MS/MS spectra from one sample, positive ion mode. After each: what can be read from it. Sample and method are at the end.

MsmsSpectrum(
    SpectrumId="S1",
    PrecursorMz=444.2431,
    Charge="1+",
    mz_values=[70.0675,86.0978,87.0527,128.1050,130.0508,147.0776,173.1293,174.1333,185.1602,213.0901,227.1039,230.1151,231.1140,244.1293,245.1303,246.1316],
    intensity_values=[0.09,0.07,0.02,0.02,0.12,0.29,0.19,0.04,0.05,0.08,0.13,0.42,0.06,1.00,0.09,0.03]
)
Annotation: Ion C19H34N5O7+, likely [M+H]+ of C19H33N5O7; structure open. Retention time: 1.8 min.
Structure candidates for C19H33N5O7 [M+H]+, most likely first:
- CCC(C)C(NC(=O)C(N)CO)C(=O)N1CCCC1C(=O)NC(CCC(N)=O)C(=O)O (in silico): 13%
- CC(C)CC(NC(=O)C(N)CO)C(=O)N1CCCC1C(=O)NC(CCC(N)=O)C(=O)O (in silico): 6%
- something else: 81%
Peak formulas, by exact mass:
- 244.1293 C10H18N3O4+
- 227.1039 C10H15N2O4+
- 213.0901 C14H13O2+
- 173.1293 C8H17N2O2+
- 147.0776 C5H11N2O3+
- 130.0508 C5H8NO3+
- 86.0978 C5H12N+

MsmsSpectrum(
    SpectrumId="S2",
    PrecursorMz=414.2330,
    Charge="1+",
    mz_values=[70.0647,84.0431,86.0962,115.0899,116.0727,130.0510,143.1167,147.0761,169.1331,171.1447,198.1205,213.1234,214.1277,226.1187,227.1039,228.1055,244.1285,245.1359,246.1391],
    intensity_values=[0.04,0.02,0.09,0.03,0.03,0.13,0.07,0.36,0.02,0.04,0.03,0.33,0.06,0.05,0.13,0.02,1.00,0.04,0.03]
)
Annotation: Ion C18H32N5O6+, likely [M+H]+ of C18H31N5O6; structure open. Class: Polypeptides. Retention time: 1.9 min.
Structure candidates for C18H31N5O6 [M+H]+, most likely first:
- CCC(C)C(NC(=O)CN)C(=O)N1CCCC1C(=O)NC(CCC(N)=O)C(=O)O (in silico): 12%
- CC(C)CC(NC(=O)CN)C(=O)N1CCCC1C(=O)NC(CCC(N)=O)C(=O)O (in silico): 8%
- something else: 80%
Peak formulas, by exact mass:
- 245.1359 C12H21O5+
- 244.1285 C10H18N3O4+
- 226.1187 C10H16N3O3+
- 213.1234 C10H17N2O3+
- 147.0761 C5H11N2O3+
- 143.1167 C7H15N2O+
- 130.0510 C5H8NO3+
- 86.0962 C5H12N+
- 70.0647 C4H8N+

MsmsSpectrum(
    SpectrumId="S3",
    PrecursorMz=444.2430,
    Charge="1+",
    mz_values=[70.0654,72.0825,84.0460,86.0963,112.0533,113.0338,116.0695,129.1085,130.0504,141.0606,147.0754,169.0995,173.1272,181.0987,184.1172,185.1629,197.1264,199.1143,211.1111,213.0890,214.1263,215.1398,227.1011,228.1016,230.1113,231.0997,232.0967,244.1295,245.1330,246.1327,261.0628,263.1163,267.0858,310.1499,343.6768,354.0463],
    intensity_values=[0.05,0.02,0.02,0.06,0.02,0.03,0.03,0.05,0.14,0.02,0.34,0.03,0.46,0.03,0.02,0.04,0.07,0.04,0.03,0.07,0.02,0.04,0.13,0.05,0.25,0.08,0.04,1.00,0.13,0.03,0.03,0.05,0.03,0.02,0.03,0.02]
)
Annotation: Ion C19H34N5O7+, likely [M+H]+ of C19H33N5O7; structure open. Retention time: 2.0 min.
Structure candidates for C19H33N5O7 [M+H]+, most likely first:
- CCC(C)C(NC(=O)C(N)CO)C(=O)N1CCCC1C(=O)NC(CCC(N)=O)C(=O)O (in silico): 13%
- CC(C)CC(NC(=O)C(N)CO)C(=O)N1CCCC1C(=O)NC(CCC(N)=O)C(=O)O (in silico): 6%
- something else: 81%
Peak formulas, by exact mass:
- 244.1295 C10H18N3O4+
- 232.0967 C13H14NO3+
- 215.1398 C10H19N2O3+
- 147.0754 C5H11N2O3+
- 130.0504 C5H8NO3+
- 86.0963 C5H12N+
- 70.0654 C4H8N+

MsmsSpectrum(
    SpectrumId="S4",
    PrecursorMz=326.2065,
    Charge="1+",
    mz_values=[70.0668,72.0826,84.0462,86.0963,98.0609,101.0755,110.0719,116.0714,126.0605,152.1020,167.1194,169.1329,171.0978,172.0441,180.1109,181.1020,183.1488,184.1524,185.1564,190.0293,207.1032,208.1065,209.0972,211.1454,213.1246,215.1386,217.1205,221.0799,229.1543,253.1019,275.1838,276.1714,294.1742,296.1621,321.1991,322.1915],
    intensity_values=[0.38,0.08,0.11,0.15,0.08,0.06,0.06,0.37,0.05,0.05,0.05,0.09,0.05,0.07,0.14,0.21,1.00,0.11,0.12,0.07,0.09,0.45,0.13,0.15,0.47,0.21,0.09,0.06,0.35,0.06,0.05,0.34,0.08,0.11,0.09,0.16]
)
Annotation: Ion C16H28N3O4+, likely [M+H]+ of C16H27N3O4; structure open. Retention time: 2.1 min.
Structure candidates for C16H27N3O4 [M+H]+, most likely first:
- Ile-Pro-Pro, CCC(C)C(N)C(=O)N1CCCC1C(=O)N1CCCC1C(=O)O: 12%
- Leu-Pro-Pro, CC(C)CC(N)C(=O)N1CCCC1C(=O)N1CCCC1C(=O)O: 6%
- Pro-Ile-Pro, CCC(C)C(NC(=O)C1CCCN1)C(=O)N1CCCC1C(=O)O: 5%
- something else: 77%
Peak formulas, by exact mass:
- 296.1621 C14H22N3O4+
- 276.1714 C15H22N3O2+
- 229.1543 C11H21N2O3+
- 215.1386 C10H19N2O3+
- 213.1246 C10H17N2O3+
- 211.1454 C11H19N2O2+
- 208.1065 C10H14N3O2+
- 207.1032 C12H15O3+
- 183.1488 C10H19N2O+
- 181.1020 C14H13+
- 169.1329 C9H17N2O+
- 167.1194 C9H15N2O+
- 152.1020 C4H14N3O3+
- 116.0714 C5H10NO2+
- 110.0719 C5H8N3+
- 98.0609 C5H8NO+
- 86.0963 C5H12N+
- 84.0462 C4H6NO+
- 72.0826 C4H10N+
- 70.0668 C4H8N+

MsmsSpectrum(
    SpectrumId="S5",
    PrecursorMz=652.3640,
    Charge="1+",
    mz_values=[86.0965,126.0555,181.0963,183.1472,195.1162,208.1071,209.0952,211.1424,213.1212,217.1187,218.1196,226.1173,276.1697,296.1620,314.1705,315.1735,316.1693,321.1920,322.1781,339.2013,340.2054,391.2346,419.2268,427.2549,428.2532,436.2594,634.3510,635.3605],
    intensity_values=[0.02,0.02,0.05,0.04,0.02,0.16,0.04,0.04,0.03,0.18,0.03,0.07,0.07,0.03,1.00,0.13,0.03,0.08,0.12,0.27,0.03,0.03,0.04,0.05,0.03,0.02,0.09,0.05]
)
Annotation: Ion C30H50N7O9+, likely [M+H]+ of C30H49N7O9; structure open. Class: Polypeptides. Retention time: 2.1 min.
Structure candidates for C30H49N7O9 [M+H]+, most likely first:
- CC(C)CC(NC(=O)C1CCCN1C(=O)C(N)CCC(N)=O)C(=O)N1CCCC1C(=O)N1CCCC1C(=O)NC(C(=O)O)C(C)O (in silico): 16%
- something else: 84%
Peak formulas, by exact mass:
- 634.3510 C30H48N7O8+
- 226.1173 C10H16N3O3+
- 209.0952 C15H13O+
- 208.1071 C10H14N3O2+
- 181.0963 C9H13N2O2+

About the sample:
Organism: Pseudomonas aeruginosa
Acquired on: microTOF LC
Genotype: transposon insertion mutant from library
Extract: ethyl acetate/methanol
Strain: PA14
Study: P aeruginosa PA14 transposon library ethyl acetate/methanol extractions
